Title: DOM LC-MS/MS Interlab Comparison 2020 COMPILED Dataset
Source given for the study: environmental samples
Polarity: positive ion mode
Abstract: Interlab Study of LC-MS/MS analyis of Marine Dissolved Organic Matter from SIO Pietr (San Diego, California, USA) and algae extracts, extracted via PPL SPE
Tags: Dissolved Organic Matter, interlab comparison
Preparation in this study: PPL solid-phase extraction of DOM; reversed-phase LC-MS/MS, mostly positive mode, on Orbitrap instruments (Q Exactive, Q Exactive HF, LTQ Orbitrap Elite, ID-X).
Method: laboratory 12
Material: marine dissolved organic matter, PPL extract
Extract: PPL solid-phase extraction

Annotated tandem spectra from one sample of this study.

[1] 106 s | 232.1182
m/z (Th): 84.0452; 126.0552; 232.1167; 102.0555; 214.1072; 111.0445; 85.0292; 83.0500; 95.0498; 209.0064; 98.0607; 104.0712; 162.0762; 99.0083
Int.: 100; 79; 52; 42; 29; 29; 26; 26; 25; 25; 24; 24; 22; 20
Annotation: No confident match or formula.

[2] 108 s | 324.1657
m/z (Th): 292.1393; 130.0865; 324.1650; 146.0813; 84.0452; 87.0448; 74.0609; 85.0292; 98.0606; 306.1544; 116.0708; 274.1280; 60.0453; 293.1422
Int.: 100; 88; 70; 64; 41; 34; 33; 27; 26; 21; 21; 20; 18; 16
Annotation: Main product ions: 292.1393 C12H22NO7+, 146.0813 C6H12NO3+, 130.0865 C6H12NO2+. The ion is C13H26NO8+. Class: Organooxygen compounds. Estimated probability 1.00.

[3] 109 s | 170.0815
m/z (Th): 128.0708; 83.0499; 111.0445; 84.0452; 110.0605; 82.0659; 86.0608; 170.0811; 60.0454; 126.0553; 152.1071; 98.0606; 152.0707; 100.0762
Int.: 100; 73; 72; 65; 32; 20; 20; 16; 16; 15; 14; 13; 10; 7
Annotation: Assigned ions: 128.0708 C6H10NO2+, 83.0499 C5H7O+. The ion is C8H12NO3+. Estimated probability 1.00.

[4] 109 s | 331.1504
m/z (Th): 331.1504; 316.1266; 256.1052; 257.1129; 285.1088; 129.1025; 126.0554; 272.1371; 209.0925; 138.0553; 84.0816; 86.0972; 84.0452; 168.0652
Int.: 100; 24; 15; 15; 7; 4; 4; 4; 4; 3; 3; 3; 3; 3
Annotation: Fragment formulas: 285.1088 C12H17N2O6+, 257.1129 C11H17N2O5+, 209.0925 C10H13N2O3+, 138.0553 C7H8NO2+, 129.1025 C6H13N2O+, 126.0554 C6H8NO2+. C14H23N2O7+; most likely C14H22N2O7 as [M+H]+. No structure assigned. Estimated probability 0.96.

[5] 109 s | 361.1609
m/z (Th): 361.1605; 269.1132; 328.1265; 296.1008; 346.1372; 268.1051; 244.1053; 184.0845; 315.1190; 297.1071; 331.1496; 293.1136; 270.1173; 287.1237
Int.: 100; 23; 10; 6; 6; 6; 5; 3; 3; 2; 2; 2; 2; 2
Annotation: Fragment formulas: 269.1132 C12H17N2O5+, 268.1051 C9H18NO8+. C15H25N2O8+; most likely C15H24N2O8 as [M+H]+. No structure assigned. Class: Carboxylic acids and derivatives. Estimated probability 0.97.

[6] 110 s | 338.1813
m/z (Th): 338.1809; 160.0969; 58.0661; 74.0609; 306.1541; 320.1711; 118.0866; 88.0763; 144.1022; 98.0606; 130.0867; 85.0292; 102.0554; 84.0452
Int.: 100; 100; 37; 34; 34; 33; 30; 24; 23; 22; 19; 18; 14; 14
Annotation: Fragments: 320.1711 C14H26NO7+, 160.0969 C7H14NO3+, 118.0866 C5H12NO2+, 88.0763 C4H10NO+, 74.0609 C3H8NO+, 58.0661 C3H8N+. The ion is C14H28NO8+. Class: Organooxygen compounds. Estimated probability 1.00.

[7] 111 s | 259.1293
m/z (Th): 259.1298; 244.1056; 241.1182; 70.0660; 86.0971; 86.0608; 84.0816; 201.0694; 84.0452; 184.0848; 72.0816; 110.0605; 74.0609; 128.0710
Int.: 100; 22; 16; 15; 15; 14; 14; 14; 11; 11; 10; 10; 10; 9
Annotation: Assigned ions: 241.1182 C11H17N2O4+, 70.0660 C4H8N+. The ion is C11H19N2O5+. Estimated probability 1.00.

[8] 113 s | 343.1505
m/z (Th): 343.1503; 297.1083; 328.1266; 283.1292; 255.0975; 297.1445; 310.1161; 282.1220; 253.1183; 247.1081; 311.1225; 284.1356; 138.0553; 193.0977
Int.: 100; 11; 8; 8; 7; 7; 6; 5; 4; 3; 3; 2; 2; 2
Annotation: Assigned ions: 297.1083 C13H17N2O6+, 283.1292 C13H19N2O5+. C15H23N2O7+; most likely C15H22N2O7 as [M+H]+. No structure assigned. Class: Carboxylic acids and derivatives. Estimated probability 0.99.

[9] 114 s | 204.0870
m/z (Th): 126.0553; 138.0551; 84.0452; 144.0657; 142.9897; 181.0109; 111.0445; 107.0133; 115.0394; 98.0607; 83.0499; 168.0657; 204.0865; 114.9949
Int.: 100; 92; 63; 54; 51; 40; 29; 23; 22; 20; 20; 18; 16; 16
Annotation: The ion is C8H14NO5+. Estimated probability 1.00.

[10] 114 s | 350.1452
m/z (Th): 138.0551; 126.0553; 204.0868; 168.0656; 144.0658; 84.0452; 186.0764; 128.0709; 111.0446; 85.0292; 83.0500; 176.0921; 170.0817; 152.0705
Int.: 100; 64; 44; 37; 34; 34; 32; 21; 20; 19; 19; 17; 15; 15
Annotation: Fragments: 138.0551 C7H8NO2+, 126.0553 C6H8NO2+. The ion is C14H24NO9+. Estimated probability 1.00.

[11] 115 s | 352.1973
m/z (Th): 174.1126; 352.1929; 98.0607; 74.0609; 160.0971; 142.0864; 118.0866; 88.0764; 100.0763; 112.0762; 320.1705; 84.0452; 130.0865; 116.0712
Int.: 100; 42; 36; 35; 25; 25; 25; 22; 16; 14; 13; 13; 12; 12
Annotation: Main product ions: 174.1126 C8H16NO3+, 160.0971 C7H14NO3+, 98.0607 C5H8NO+, 74.0609 C3H8NO+. The ion is C15H30NO8+. Class: Organooxygen compounds. Estimated probability 1.00.

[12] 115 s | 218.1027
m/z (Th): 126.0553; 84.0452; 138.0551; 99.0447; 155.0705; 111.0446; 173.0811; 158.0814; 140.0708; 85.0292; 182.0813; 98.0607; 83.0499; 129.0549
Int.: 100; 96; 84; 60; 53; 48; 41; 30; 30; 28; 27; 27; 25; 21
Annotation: The ion is C9H16NO5+. Estimated probability 1.00.
